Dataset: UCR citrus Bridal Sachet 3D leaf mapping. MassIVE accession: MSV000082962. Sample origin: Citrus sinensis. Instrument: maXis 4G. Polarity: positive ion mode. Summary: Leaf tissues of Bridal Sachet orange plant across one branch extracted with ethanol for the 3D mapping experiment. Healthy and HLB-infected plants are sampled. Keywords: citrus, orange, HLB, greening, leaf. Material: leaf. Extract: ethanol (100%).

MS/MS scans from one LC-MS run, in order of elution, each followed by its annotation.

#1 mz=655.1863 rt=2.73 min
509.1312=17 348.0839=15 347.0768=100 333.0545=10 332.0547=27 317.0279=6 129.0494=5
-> The ion is C29H35O17+. Class: Flavonoids. (p = 1.00).
Fragment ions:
  317.0279 C15H9O8+
  347.0768 C17H15O8+
  509.1312 C23H25O13+

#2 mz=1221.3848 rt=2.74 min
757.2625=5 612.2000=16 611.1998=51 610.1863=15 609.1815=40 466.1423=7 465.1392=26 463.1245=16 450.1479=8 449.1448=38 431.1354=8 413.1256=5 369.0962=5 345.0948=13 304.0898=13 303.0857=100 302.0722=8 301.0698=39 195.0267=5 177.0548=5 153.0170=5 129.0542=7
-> The ion is C56H69O30+. Class: Flavonoids. (p = 1.00).
Fragment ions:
  129.0542 C6H9O3+
  153.0170 C7H5O4+
  177.0548 C10H9O3+
  195.0267 C9H7O5+
  301.0698 C16H13O6+
  303.0857 C16H15O6+
  345.0948 C18H17O7+
  369.0962 C20H17O7+

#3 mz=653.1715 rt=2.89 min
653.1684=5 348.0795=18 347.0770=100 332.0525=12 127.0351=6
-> The ion is C29H33O17+. (p = 1.00).
Fragment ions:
  347.0770 C17H15O8+
  653.1684 C29H33O17+ (precursor)

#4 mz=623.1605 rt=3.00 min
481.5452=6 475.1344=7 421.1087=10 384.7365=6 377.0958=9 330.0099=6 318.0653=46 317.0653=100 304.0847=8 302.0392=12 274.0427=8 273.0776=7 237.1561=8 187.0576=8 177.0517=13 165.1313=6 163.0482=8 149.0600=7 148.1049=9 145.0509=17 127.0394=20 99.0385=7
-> The ion is C28H31O16+. Class: Flavonoids. (p = 0.95).
Candidates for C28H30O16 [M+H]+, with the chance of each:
  14% COc1cc(-c2oc3cc(O)cc(O)c3c(=O)c2OC2OC(COC(=O)CC(C)(O)CC(=O)O)C(O)C(O)C2O)ccc1O
  4% COc1cc(-c2oc3cc(O)cc(OC4OC(COC(=O)CC(C)(O)CC(=O)O)C(O)C(O)C4O)c3c(=O)c2O)ccc1O
  82% not listed
Fragment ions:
  127.0394 C6H7O3+
  149.0600 C9H9O2+
  187.0576 C8H11O5+
  317.0653 C16H13O7+
  421.1087 C20H21O10+
  475.1344 C27H23O8+

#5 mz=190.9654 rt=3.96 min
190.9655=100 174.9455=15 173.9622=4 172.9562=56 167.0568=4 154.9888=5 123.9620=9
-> Ion C7H5Cl2O2+, likely [M+H]+ of C7H4Cl2O2; structure open. Class: Benzene and substituted derivatives. (p = 0.92).
Candidates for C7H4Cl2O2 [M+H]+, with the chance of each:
  30% 2,4-Dichlorobenzoic acid, O=C(O)c1ccc(Cl)cc1Cl
  12% 2,6-dichlorobenzoic acid, O=C(O)c1c(Cl)cccc1Cl
  5% 2,5-dichlorobenzoic acid, O=C(O)c1cc(Cl)ccc1Cl
  53% not listed
Fragment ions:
  154.9888 C7H4ClO2+ loss of HCl
  172.9562 C7H3Cl2O+ loss of H2O
  190.9655 C7H5Cl2O2+ (precursor)

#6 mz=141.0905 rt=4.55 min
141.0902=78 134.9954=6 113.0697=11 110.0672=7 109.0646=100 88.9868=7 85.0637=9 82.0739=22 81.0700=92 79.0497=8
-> The ion is C8H13O2+. (p = 1.00).
Fragment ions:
  81.0700 C6H9+ loss of C2H4O2
  85.0637 C5H9O+ loss of C3H4O
  109.0646 C7H9O+ loss of CH4O
  141.0902 C8H13O2+ (precursor)

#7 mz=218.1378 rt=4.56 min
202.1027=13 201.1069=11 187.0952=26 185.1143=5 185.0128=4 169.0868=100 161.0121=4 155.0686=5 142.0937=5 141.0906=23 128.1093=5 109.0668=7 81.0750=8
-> Ion C10H20NO4+, likely [M+NH4]+ of C10H16O4; structure open. (p = 0.94).
Candidates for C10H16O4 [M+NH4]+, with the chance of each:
  10% dimethyl cyclohexane-1,1-dicarboxylate, COC(=O)C1(C(=O)OC)CCCCC1
  4% dimethyl cyclohexanedicarboxylate, COC(=O)C1CCC(C(=O)OC)CC1
  86% not listed
Fragment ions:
  141.0906 C8H13O2+ loss of C2H7NO2
  155.0686 C8H11O3+ loss of C2H9NO
  169.0868 C9H13O3+ loss of CH7NO
  187.0952 C9H15O4+ loss of CH5N

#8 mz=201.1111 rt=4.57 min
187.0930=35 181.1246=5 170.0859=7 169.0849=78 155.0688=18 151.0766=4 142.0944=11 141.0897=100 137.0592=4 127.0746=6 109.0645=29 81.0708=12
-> Ion C10H17O4+, likely [M+H]+ of C10H16O4; structure open. (p = 0.96).
Candidates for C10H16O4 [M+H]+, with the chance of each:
  21% dimethyl cyclohexanedicarboxylate, COC(=O)C1CCC(C(=O)OC)CC1
  8% dimethyl cyclohexane-1,1-dicarboxylate, COC(=O)C1(C(=O)OC)CCCCC1
  4% dimethyl (1R,2R)-cyclohexane-1,2-dicarboxylate, COC(=O)C1CCCCC1C(=O)OC
  4% dimethyl 3-methylcyclopentane-1,1-dicarboxylate, COC(=O)C1(C(=O)OC)CCC(C)C1
  63% not listed
Fragment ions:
  81.0708 C6H9+
  109.0645 C7H9O+ loss of C3H8O3
  127.0746 C7H11O2+ loss of C3H6O2
  137.0592 C8H9O2+ loss of C2H8O2
  141.0897 C8H13O2+ loss of C2H4O2
  155.0688 C8H11O3+ loss of C2H6O
  169.0849 C9H13O3+ loss of CH4O

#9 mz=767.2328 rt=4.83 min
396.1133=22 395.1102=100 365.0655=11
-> The ion is C40H40NaO14+. Class: Flavonoids. (p = 1.00)

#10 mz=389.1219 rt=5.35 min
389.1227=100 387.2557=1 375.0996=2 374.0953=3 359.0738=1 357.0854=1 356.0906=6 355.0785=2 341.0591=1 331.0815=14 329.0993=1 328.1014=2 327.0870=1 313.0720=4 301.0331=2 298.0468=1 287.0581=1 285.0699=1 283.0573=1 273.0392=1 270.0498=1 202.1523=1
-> [M+H]+ of C20H20O8: Artemetin, COc1ccc(-c2oc3cc(OC)c(OC)c(O)c3c(=O)c2OC)cc1OC, or an isomer much like it. (p = 0.93).
Candidates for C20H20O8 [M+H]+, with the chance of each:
  46% Artemetin, COc1ccc(-c2oc3cc(OC)c(OC)c(O)c3c(=O)c2OC)cc1OC
  54% not listed
Fragment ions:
  273.0392 C14H9O6+
  283.0573 C16H11O5+
  301.0331 C15H9O7+ loss of C5H12O
  313.0720 C17H13O6+ loss of C3H8O2
  327.0870 C18H15O6+ loss of C2H6O2
  329.0993 C18H17O6+ loss of C2H4O2
  331.0815 C17H15O7+ loss of C3H6O
  355.0785 C19H15O7+ loss of CH6O
  359.0738 C18H15O8+ loss of C2H6
  389.1227 C20H21O8+ (precursor)

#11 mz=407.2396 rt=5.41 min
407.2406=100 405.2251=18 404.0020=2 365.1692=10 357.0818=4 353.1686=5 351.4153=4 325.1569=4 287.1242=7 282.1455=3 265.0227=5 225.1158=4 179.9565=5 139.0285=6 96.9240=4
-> Not annotated.

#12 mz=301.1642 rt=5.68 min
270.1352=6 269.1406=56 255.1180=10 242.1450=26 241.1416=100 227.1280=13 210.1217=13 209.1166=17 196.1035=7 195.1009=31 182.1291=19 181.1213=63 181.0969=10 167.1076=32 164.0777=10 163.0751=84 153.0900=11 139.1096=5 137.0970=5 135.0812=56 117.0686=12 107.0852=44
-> Ion C15H25O6+, likely [M+H]+ of C15H24O6; structure open. (p = 0.96).
Fragment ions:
  107.0852 C8H11+
  117.0686 C9H9+
  135.0812 C9H11O+
  137.0970 C9H13O+
  153.0900 C9H13O2+
  163.0751 C10H11O2+
  167.1076 C10H15O2+
  181.1213 C11H17O2+
  195.1009 C11H15O3+
  209.1166 C12H17O3+ loss of C3H8O3
  227.1280 C12H19O4+ loss of C3H6O2
  241.1416 C13H21O4+ loss of C2H4O2

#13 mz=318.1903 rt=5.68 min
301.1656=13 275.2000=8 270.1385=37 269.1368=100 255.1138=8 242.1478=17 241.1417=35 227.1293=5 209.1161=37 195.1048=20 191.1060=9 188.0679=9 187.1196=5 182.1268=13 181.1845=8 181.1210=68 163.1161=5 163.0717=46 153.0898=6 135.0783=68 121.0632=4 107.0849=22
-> Ion C15H28NO6+, likely [M+NH4]+ of C15H24O6; structure open. (p = 0.93).
Fragment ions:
  107.0849 C8H11+
  121.0632 C8H9O+
  153.0898 C9H13O2+
  181.1210 C11H17O2+
  191.1060 C12H15O2+
  209.1161 C12H17O3+
  241.1417 C13H21O4+ loss of C2H7NO2
  269.1368 C14H21O5+ loss of CH7NO
  301.1656 C15H25O6+ loss of NH3
